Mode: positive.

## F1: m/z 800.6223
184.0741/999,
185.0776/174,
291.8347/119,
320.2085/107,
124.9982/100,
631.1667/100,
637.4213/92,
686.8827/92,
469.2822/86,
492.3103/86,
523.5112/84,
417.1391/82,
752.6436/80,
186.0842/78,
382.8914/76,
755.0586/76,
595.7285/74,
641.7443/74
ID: Likely formula C45H86NO8P ([M+H]+, ion C45H87NO8P+). Class: Glycerophospholipids. Estimated probability 1.00. RT = 364 s

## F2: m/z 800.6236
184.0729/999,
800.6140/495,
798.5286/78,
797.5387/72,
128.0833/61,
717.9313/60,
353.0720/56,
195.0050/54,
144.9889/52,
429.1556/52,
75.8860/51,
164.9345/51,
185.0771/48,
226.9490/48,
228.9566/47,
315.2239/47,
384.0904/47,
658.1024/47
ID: Likely formula C45H86NO8P ([M+H]+, ion C45H87NO8P+). Class: Glycerophospholipids. Estimated probability 0.95. RT = 395 s

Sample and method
Organism: Cyanobacteria
Instrument: maXis
Study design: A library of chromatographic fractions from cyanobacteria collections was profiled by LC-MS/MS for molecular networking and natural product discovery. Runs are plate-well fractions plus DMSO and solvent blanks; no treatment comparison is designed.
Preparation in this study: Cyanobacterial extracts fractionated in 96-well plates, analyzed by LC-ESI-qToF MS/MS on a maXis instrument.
Method: LC-ESI-qToF MS/MS, maXis
Data set: Cyanobacteria
MassIVE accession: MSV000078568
